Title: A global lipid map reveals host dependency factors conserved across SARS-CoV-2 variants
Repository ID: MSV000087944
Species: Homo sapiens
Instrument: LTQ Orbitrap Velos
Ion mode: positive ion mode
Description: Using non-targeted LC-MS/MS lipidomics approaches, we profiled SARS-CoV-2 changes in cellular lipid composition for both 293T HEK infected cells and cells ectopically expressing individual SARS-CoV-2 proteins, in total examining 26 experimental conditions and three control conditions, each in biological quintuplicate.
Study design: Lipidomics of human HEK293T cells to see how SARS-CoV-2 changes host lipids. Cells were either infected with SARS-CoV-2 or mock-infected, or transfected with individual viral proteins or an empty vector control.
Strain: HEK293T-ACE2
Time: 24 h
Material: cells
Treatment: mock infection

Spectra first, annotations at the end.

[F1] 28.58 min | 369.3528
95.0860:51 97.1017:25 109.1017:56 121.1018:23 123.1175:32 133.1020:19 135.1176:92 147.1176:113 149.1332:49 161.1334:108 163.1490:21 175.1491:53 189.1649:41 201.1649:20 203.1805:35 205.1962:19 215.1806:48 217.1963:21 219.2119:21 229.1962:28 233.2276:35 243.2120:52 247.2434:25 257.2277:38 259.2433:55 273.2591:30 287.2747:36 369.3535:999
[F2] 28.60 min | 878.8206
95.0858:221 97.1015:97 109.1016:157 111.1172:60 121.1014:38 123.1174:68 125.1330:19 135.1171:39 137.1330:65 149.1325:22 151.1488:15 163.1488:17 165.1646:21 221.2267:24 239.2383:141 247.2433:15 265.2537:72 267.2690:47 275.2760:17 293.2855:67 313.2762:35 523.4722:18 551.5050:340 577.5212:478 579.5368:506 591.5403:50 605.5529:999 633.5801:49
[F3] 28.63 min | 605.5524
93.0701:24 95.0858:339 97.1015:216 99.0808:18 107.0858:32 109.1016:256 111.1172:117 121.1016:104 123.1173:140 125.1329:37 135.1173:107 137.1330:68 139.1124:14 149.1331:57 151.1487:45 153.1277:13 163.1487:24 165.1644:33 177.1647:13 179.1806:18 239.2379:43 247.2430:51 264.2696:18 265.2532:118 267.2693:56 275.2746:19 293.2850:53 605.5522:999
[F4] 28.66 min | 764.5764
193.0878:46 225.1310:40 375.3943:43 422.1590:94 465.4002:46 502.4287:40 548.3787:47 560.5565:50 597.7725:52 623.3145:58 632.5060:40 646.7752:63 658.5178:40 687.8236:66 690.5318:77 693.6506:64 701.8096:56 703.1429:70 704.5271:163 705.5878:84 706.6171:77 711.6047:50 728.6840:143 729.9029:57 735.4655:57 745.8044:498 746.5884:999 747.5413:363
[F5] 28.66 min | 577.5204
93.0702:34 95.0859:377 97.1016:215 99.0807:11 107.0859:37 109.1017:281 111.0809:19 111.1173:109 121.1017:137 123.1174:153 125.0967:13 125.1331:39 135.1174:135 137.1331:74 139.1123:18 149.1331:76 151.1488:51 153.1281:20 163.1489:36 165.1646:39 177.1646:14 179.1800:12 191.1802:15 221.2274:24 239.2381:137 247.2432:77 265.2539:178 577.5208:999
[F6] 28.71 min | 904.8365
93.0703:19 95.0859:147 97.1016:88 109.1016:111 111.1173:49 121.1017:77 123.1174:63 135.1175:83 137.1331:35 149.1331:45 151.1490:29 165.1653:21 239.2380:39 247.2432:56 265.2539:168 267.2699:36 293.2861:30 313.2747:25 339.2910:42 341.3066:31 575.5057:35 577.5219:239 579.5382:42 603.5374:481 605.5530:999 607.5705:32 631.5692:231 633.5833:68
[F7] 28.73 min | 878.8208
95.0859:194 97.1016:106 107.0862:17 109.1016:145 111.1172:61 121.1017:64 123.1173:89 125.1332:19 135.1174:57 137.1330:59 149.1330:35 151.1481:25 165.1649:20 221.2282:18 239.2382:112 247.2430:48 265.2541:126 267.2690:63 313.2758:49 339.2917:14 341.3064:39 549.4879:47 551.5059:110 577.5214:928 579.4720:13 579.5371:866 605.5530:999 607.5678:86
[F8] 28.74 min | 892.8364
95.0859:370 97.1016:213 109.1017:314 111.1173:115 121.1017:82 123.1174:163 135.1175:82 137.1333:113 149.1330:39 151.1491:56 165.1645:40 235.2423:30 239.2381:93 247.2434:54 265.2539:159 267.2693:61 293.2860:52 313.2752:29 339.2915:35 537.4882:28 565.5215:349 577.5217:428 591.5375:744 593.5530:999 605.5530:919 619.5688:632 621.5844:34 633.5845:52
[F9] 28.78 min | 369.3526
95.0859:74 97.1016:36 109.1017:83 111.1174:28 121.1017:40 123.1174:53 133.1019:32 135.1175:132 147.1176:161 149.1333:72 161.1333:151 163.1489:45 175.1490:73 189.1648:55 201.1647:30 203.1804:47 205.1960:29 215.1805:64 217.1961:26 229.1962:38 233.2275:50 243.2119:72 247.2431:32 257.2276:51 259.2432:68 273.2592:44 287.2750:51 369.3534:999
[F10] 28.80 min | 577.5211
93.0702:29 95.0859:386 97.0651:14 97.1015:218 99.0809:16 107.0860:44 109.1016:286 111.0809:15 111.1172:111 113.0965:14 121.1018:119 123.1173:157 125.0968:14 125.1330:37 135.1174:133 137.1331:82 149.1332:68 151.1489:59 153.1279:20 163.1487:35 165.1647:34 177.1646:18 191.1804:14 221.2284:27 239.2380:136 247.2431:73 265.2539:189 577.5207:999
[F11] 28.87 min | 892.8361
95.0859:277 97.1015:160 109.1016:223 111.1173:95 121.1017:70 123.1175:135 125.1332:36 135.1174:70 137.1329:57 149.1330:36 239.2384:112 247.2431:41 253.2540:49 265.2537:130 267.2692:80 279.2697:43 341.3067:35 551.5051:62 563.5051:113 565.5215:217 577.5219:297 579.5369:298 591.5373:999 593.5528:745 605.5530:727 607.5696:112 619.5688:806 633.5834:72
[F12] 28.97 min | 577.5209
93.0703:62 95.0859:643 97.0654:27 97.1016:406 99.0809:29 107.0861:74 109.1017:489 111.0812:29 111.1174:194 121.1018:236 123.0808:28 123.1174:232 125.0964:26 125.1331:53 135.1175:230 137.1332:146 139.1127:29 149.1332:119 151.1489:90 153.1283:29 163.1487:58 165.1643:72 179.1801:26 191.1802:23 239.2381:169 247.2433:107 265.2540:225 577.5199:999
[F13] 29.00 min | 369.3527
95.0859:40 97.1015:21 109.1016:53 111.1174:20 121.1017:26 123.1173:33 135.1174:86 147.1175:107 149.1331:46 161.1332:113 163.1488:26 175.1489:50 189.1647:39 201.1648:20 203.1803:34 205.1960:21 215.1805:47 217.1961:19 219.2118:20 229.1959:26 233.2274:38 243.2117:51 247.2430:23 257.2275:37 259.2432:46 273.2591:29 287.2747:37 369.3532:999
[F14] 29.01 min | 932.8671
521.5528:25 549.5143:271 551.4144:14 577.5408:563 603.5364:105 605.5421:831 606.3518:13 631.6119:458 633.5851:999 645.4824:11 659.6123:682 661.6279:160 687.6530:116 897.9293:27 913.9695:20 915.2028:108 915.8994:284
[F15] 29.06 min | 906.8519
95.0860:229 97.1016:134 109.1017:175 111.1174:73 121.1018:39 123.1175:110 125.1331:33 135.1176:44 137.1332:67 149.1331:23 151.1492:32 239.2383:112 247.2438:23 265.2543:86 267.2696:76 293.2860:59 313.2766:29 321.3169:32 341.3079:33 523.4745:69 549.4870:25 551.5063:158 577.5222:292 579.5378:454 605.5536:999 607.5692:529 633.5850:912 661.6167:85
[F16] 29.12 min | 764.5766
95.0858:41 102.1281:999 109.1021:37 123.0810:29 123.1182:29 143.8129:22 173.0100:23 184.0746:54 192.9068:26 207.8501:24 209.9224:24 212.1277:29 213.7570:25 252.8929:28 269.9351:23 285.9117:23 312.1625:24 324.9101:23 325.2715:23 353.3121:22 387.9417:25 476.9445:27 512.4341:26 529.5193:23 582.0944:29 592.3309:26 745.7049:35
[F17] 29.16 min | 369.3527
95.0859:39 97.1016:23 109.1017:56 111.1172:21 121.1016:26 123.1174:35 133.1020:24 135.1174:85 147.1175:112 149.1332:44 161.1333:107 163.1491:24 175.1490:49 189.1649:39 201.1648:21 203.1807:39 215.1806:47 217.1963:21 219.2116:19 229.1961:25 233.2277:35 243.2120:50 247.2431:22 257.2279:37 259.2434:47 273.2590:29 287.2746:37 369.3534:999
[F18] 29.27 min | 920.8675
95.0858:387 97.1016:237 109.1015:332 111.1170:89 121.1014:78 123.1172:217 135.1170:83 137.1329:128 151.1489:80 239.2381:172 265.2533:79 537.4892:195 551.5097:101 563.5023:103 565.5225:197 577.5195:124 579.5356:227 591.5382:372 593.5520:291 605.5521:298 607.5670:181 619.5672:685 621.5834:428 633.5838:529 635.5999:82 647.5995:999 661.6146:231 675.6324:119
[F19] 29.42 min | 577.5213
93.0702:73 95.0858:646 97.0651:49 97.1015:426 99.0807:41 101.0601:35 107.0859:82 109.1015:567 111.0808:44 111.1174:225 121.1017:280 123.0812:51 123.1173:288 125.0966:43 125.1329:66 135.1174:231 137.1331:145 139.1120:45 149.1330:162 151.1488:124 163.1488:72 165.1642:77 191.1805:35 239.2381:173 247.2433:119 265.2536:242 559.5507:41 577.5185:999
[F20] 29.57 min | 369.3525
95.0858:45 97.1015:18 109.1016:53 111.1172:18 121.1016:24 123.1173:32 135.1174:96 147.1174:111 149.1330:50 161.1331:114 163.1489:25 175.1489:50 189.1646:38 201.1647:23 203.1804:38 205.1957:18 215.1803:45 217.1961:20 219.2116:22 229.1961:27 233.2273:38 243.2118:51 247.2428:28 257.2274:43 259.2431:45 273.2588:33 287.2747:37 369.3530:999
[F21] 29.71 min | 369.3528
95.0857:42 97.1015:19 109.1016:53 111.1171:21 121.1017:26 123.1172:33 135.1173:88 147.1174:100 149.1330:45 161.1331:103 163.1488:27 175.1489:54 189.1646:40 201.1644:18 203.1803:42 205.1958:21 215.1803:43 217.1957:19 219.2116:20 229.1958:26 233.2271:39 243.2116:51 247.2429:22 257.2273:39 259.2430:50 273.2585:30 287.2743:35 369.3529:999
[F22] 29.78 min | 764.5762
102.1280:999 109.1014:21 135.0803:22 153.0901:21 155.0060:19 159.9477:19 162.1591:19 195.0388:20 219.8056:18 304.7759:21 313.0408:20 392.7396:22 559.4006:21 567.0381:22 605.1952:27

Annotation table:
F1 (369.3528): Ion formula C27H45+; adduct and structure open. Likely class: Steroids and steroid derivatives.
Annotated peaks: 95.0860: C7H11+; 97.1017: C7H13+; 109.1017: C8H13+; 121.1018: C9H13+; 123.1175: C9H15+; 133.1020: C10H13+; 135.1176: C10H15+; 147.1176: C11H15+; 149.1332: C11H17+; 161.1334: C12H17+; 163.1490: C12H19+; 175.1491: C13H19+ loss of C14H26; 189.1649: C14H21+ loss of C13H24; 201.1649: C15H21+ loss of C12H24; 203.1805: C15H23+ loss of C12H22; 205.1962: C15H25+ loss of C12H20; 215.1806: C16H23+ loss of C11H22; 217.1963: C16H25+ loss of C11H20; 219.2119: C16H27+ loss of C11H18; 229.1962: C17H25+ loss of C10H20; 233.2276: C17H29+ loss of C10H16; 243.2120: C18H27+ loss of C9H18; 247.2434: C18H31+ loss of C9H14; 257.2277: C19H29+ loss of C8H16; 259.2433: C19H31+ loss of C8H14; 273.2591: C20H33+ loss of C7H12; 287.2747: C21H35+ loss of C6H10; 369.3535: C27H45+ (precursor)
F2 (878.8206): Level 3: TG 52:1 | C55H104O6 | [M+NH4]+.
Annotated peaks: 95.0858: C7H11+; 97.1015: C7H13+; 109.1016: C8H13+; 111.1172: C8H15+; 123.1174: C9H15+; 137.1330: C10H17+; 239.2383: C16H31O+; 265.2537: C18H33O+; 267.2690: C18H35O+; 293.2855: C20H37O+; 551.5050: C35H67O4+; 577.5212: C37H69O4+; 579.5368: C37H71O4+; 591.5403: C38H71O4+; 605.5529: C39H73O4+; 633.5801: C41H77O4+
F3 (605.5524): Ion formula C39H73O4+; adduct and structure open. Likely class: Glycerolipids. (p = 1.00).
Annotated peaks: 93.0701: C7H9+; 95.0858: C7H11+; 97.1015: C7H13+; 99.0808: C6H11O+; 107.0858: C8H11+; 109.1016: C8H13+; 111.1172: C8H15+; 121.1016: C9H13+; 123.1173: C9H15+; 125.1329: C9H17+; 135.1173: C10H15+; 137.1330: C10H17+; 139.1124: C9H15O+; 149.1331: C11H17+; 151.1487: C11H19+; 163.1487: C12H19+; 165.1644: C12H21+; 179.1806: C13H23+; 239.2379: C16H31O+; 247.2430: C18H31+; 265.2532: C18H33O+; 267.2693: C18H35O+; 275.2746: C20H35+; 293.2850: C20H37O+; 605.5522: C39H73O4+ (precursor)
F4 (764.5764): No annotation.
F5 (577.5204): Ion formula C37H69O4+; adduct and structure open. Likely class: Glycerolipids. (p = 1.00) Possibly an in-source product of F2.
Annotated peaks: 93.0702: C7H9+; 95.0859: C7H11+; 97.1016: C7H13+; 107.0859: C8H11+; 109.1017: C8H13+; 111.0809: C7H11O+; 111.1173: C8H15+; 121.1017: C9H13+; 123.1174: C9H15+; 125.1331: C9H17+; 135.1174: C10H15+; 137.1331: C10H17+; 139.1123: C9H15O+; 149.1331: C11H17+; 151.1488: C11H19+; 153.1281: C10H17O+; 163.1489: C12H19+; 165.1646: C12H21+; 221.2274: C16H29+; 239.2381: C16H31O+; 247.2432: C18H31+; 265.2539: C18H33O+; 577.5208: C37H69O4+ (precursor)
F6 (904.8365): Lipid: TG 54:2 (C57H106O6, [M+NH4]+).
Annotated peaks: 95.0859: C7H11+; 97.1016: C7H13+; 109.1016: C8H13+; 111.1173: C8H15+; 121.1017: C9H13+; 123.1174: C9H15+; 135.1175: C10H15+; 149.1331: C11H17+; 247.2432: C18H31+; 265.2539: C18H33O+; 339.2910: C21H39O3+; 577.5219: C37H69O4+; 579.5382: C37H71O4+; 603.5374: C39H71O4+; 605.5530: C39H73O4+; 631.5692: C41H75O4+; 633.5833: C41H77O4+
F7 (878.8208): Level 3: TG 52:1 | C55H104O6 | [M+NH4]+. Sum composition; the individual chains are not resolved.
Annotated peaks: 95.0859: C7H11+; 97.1016: C7H13+; 109.1016: C8H13+; 111.1172: C8H15+; 121.1017: C9H13+; 123.1173: C9H15+; 135.1174: C10H15+; 137.1330: C10H17+; 239.2382: C16H31O+; 247.2430: C18H31+; 265.2541: C18H33O+; 267.2690: C18H35O+; 313.2758: C19H37O3+; 549.4879: C35H65O4+; 551.5059: C35H67O4+; 577.5214: C37H69O4+; 579.5371: C37H71O4+; 605.5530: C39H73O4+; 607.5678: C39H75O4+
F8 (892.8364): [M+NH4]+ of TG 53:1, C56H106O6 (rule-based lipid annotation). Sum composition; the individual chains are not resolved.
Annotated peaks: 95.0859: C7H11+; 97.1016: C7H13+; 109.1017: C8H13+; 111.1173: C8H15+; 121.1017: C9H13+; 123.1174: C9H15+; 135.1175: C10H15+; 137.1333: C10H17+; 151.1491: C11H19+; 165.1645: C12H21+; 239.2381: C16H31O+; 247.2434: C18H31+; 265.2539: C18H33O+; 267.2693: C18H35O+; 293.2860: C20H37O+; 565.5215: C36H69O4+; 577.5217: C37H69O4+; 591.5375: C38H71O4+; 593.5530: C38H73O4+; 605.5530: C39H73O4+; 619.5688: C40H75O4+; 633.5845: C41H77O4+
F9 (369.3526): Ion formula C27H45+; adduct and structure open. Likely class: Steroids and steroid derivatives.
Annotated peaks: 95.0859: C7H11+; 97.1016: C7H13+; 109.1017: C8H13+; 111.1174: C8H15+; 121.1017: C9H13+; 123.1174: C9H15+; 133.1019: C10H13+; 135.1175: C10H15+; 147.1176: C11H15+; 149.1333: C11H17+; 161.1333: C12H17+; 163.1489: C12H19+; 175.1490: C13H19+ loss of C14H26; 189.1648: C14H21+ loss of C13H24; 201.1647: C15H21+ loss of C12H24; 203.1804: C15H23+ loss of C12H22; 205.1960: C15H25+ loss of C12H20; 215.1805: C16H23+ loss of C11H22; 217.1961: C16H25+ loss of C11H20; 229.1962: C17H25+ loss of C10H20; 233.2275: C17H29+ loss of C10H16; 243.2119: C18H27+ loss of C9H18; 247.2431: C18H31+ loss of C9H14; 257.2276: C19H29+ loss of C8H16; 259.2432: C19H31+ loss of C8H14; 273.2592: C20H33+ loss of C7H12; 287.2750: C21H35+ loss of C6H10; 369.3534: C27H45+ (precursor)
F10 (577.5211): Ion formula C37H69O4+; adduct and structure open. Likely class: Glycerolipids. (p = 1.00).
Annotated peaks: 93.0702: C7H9+; 95.0859: C7H11+; 97.1015: C7H13+; 99.0809: C6H11O+; 107.0860: C8H11+; 109.1016: C8H13+; 111.1172: C8H15+; 121.1018: C9H13+; 123.1173: C9H15+; 125.1330: C9H17+; 135.1174: C10H15+; 137.1331: C10H17+; 149.1332: C11H17+; 151.1489: C11H19+; 153.1279: C10H17O+; 163.1487: C12H19+; 165.1647: C12H21+; 177.1646: C13H21+; 221.2284: C16H29+; 239.2380: C16H31O+; 247.2431: C18H31+; 265.2539: C18H33O+; 577.5207: C37H69O4+ (precursor)
F11 (892.8361): triacylglycerol; TG 53:1; C56H106O6; [M+NH4]+. Sum composition; the individual chains are not resolved.
Annotated peaks: 95.0859: C7H11+; 97.1015: C7H13+; 109.1016: C8H13+; 111.1173: C8H15+; 121.1017: C9H13+; 123.1175: C9H15+; 135.1174: C10H15+; 137.1329: C10H17+; 239.2384: C16H31O+; 247.2431: C18H31+; 253.2540: C17H33O+; 265.2537: C18H33O+; 267.2692: C18H35O+; 279.2697: C19H35O+; 551.5051: C35H67O4+; 563.5051: C36H67O4+; 565.5215: C36H69O4+; 577.5219: C37H69O4+; 579.5369: C37H71O4+; 591.5373: C38H71O4+; 593.5528: C38H73O4+; 605.5530: C39H73O4+; 607.5696: C39H75O4+; 619.5688: C40H75O4+; 633.5834: C41H77O4+
F12 (577.5209): Ion formula C37H69O4+; adduct and structure open. Likely class: Glycerolipids. (p = 1.00).
Annotated peaks: 93.0703: C7H9+; 95.0859: C7H11+; 97.0654: C6H9O+; 97.1016: C7H13+; 99.0809: C6H11O+; 107.0861: C8H11+; 109.1017: C8H13+; 111.0812: C7H11O+; 111.1174: C8H15+; 121.1018: C9H13+; 123.0808: C8H11O+; 123.1174: C9H15+; 125.0964: C8H13O+; 125.1331: C9H17+; 135.1175: C10H15+; 137.1332: C10H17+; 139.1127: C9H15O+; 149.1332: C11H17+; 151.1489: C11H19+; 153.1283: C10H17O+; 163.1487: C12H19+; 165.1643: C12H21+; 239.2381: C16H31O+; 247.2433: C18H31+; 265.2540: C18H33O+; 577.5199: C37H69O4+ (precursor)
F13 (369.3527): Ion formula C27H45+; adduct and structure open. Likely class: Steroids and steroid derivatives.
Annotated peaks: 95.0859: C7H11+; 97.1015: C7H13+; 109.1016: C8H13+; 111.1174: C8H15+; 121.1017: C9H13+; 123.1173: C9H15+; 135.1174: C10H15+; 147.1175: C11H15+; 149.1331: C11H17+; 161.1332: C12H17+; 163.1488: C12H19+; 175.1489: C13H19+ loss of C14H26; 189.1647: C14H21+ loss of C13H24; 201.1648: C15H21+ loss of C12H24; 203.1803: C15H23+ loss of C12H22; 205.1960: C15H25+ loss of C12H20; 215.1805: C16H23+ loss of C11H22; 217.1961: C16H25+ loss of C11H20; 219.2118: C16H27+ loss of C11H18; 229.1959: C17H25+ loss of C10H20; 233.2274: C17H29+ loss of C10H16; 243.2117: C18H27+ loss of C9H18; 247.2430: C18H31+ loss of C9H14; 257.2275: C19H29+ loss of C8H16; 259.2432: C19H31+ loss of C8H14; 273.2591: C20H33+ loss of C7H12; 287.2747: C21H35+ loss of C6H10; 369.3532: C27H45+ (precursor)
F14 (932.8671): Ion formula C59H114NO6+; adduct and structure open. Likely class: Glycerolipids. (p = 0.98).
Annotated peaks: 603.5364: C39H71O4+; 605.5421: C38H71NO4+•; 633.5851: C41H77O4+; 687.6530: C42H87O6+
F15 (906.8519): triacylglycerol; TG 54:1; C57H108O6; [M+NH4]+.
Annotated peaks: 95.0860: C7H11+; 97.1016: C7H13+; 109.1017: C8H13+; 111.1174: C8H15+; 123.1175: C9H15+; 135.1176: C10H15+; 137.1332: C10H17+; 239.2383: C16H31O+; 265.2543: C18H33O+; 267.2696: C18H35O+; 293.2860: C20H37O+; 523.4745: C33H63O4+; 551.5063: C35H67O4+; 577.5222: C37H69O4+; 579.5378: C37H71O4+; 605.5536: C39H73O4+; 607.5692: C39H75O4+; 633.5850: C41H77O4+; 661.6167: C43H81O4+
F16 (764.5766): Unassigned.
F17 (369.3527): Ion formula C27H45+; adduct and structure open. Likely class: Steroids and steroid derivatives.
Annotated peaks: 95.0859: C7H11+; 97.1016: C7H13+; 109.1017: C8H13+; 111.1172: C8H15+; 121.1016: C9H13+; 123.1174: C9H15+; 133.1020: C10H13+; 135.1174: C10H15+; 147.1175: C11H15+; 149.1332: C11H17+; 161.1333: C12H17+; 163.1491: C12H19+; 175.1490: C13H19+ loss of C14H26; 189.1649: C14H21+ loss of C13H24; 201.1648: C15H21+ loss of C12H24; 203.1807: C15H23+ loss of C12H22; 215.1806: C16H23+ loss of C11H22; 217.1963: C16H25+ loss of C11H20; 219.2116: C16H27+ loss of C11H18; 229.1961: C17H25+ loss of C10H20; 233.2277: C17H29+ loss of C10H16; 243.2120: C18H27+ loss of C9H18; 247.2431: C18H31+ loss of C9H14; 257.2279: C19H29+ loss of C8H16; 259.2434: C19H31+ loss of C8H14; 273.2590: C20H33+ loss of C7H12; 287.2746: C21H35+ loss of C6H10; 369.3534: C27H45+ (precursor)
F18 (920.8675): Lipid: TG 55:1 (C58H110O6, [M+NH4]+). Only the total of carbons and double bonds is known.
Annotated peaks: 95.0858: C7H11+; 97.1016: C7H13+; 109.1015: C8H13+; 111.1170: C8H15+; 121.1014: C9H13+; 123.1172: C9H15+; 135.1170: C10H15+; 137.1329: C10H17+; 151.1489: C11H19+; 239.2381: C16H31O+; 265.2533: C18H33O+; 537.4892: C34H65O4+; 563.5023: C36H67O4+; 565.5225: C36H69O4+; 577.5195: C37H69O4+; 579.5356: C37H71O4+; 591.5382: C38H71O4+; 593.5520: C38H73O4+; 605.5521: C39H73O4+; 607.5670: C39H75O4+; 619.5672: C40H75O4+; 621.5834: C40H77O4+; 633.5838: C41H77O4+; 635.5999: C41H79O4+; 647.5995: C42H79O4+; 661.6146: C43H81O4+; 675.6324: C44H83O4+
F19 (577.5213): Ion formula C37H69O4+; adduct and structure open. Likely class: Glycerolipids. (p = 1.00).
Annotated peaks: 93.0702: C7H9+; 95.0858: C7H11+; 97.0651: C6H9O+; 97.1015: C7H13+; 99.0807: C6H11O+; 101.0601: C5H9O2+; 107.0859: C8H11+; 109.1015: C8H13+; 111.0808: C7H11O+; 111.1174: C8H15+; 121.1017: C9H13+; 123.0812: C8H11O+; 123.1173: C9H15+; 125.0966: C8H13O+; 125.1329: C9H17+; 135.1174: C10H15+; 137.1331: C10H17+; 139.1120: C9H15O+; 149.1330: C11H17+; 151.1488: C11H19+; 163.1488: C12H19+; 165.1642: C12H21+; 191.1805: C14H23+; 239.2381: C16H31O+; 247.2433: C18H31+; 265.2536: C18H33O+; 577.5185: C37H69O4+ (precursor)
F20 (369.3525): Ion formula C27H45+; adduct and structure open. Likely class: Steroids and steroid derivatives. (p = 1.00).
Annotated peaks: 95.0858: C7H11+; 97.1015: C7H13+; 109.1016: C8H13+; 111.1172: C8H15+; 121.1016: C9H13+; 123.1173: C9H15+; 135.1174: C10H15+; 147.1174: C11H15+; 149.1330: C11H17+; 161.1331: C12H17+; 163.1489: C12H19+; 175.1489: C13H19+ loss of C14H26; 189.1646: C14H21+ loss of C13H24; 201.1647: C15H21+ loss of C12H24; 203.1804: C15H23+ loss of C12H22; 205.1957: C15H25+ loss of C12H20; 215.1803: C16H23+ loss of C11H22; 217.1961: C16H25+ loss of C11H20; 219.2116: C16H27+ loss of C11H18; 229.1961: C17H25+ loss of C10H20; 233.2273: C17H29+ loss of C10H16; 243.2118: C18H27+ loss of C9H18; 247.2428: C18H31+ loss of C9H14; 257.2274: C19H29+ loss of C8H16; 259.2431: C19H31+ loss of C8H14; 273.2588: C20H33+ loss of C7H12; 287.2747: C21H35+ loss of C6H10; 369.3530: C27H45+ (precursor)
F21 (369.3528): Ion formula C27H45+; adduct and structure open. Likely class: Steroids and steroid derivatives.
Annotated peaks: 95.0857: C7H11+; 97.1015: C7H13+; 109.1016: C8H13+; 111.1171: C8H15+; 121.1017: C9H13+; 123.1172: C9H15+; 135.1173: C10H15+; 147.1174: C11H15+; 149.1330: C11H17+; 161.1331: C12H17+; 163.1488: C12H19+; 175.1489: C13H19+ loss of C14H26; 189.1646: C14H21+ loss of C13H24; 201.1644: C15H21+ loss of C12H24; 203.1803: C15H23+ loss of C12H22; 205.1958: C15H25+ loss of C12H20; 215.1803: C16H23+ loss of C11H22; 217.1957: C16H25+ loss of C11H20; 219.2116: C16H27+ loss of C11H18; 229.1958: C17H25+ loss of C10H20; 233.2271: C17H29+ loss of C10H16; 243.2116: C18H27+ loss of C9H18; 247.2429: C18H31+ loss of C9H14; 257.2273: C19H29+ loss of C8H16; 259.2430: C19H31+ loss of C8H14; 273.2585: C20H33+ loss of C7H12; 287.2743: C21H35+ loss of C6H10; 369.3529: C27H45+ (precursor)
F22 (764.5762): Unassigned.
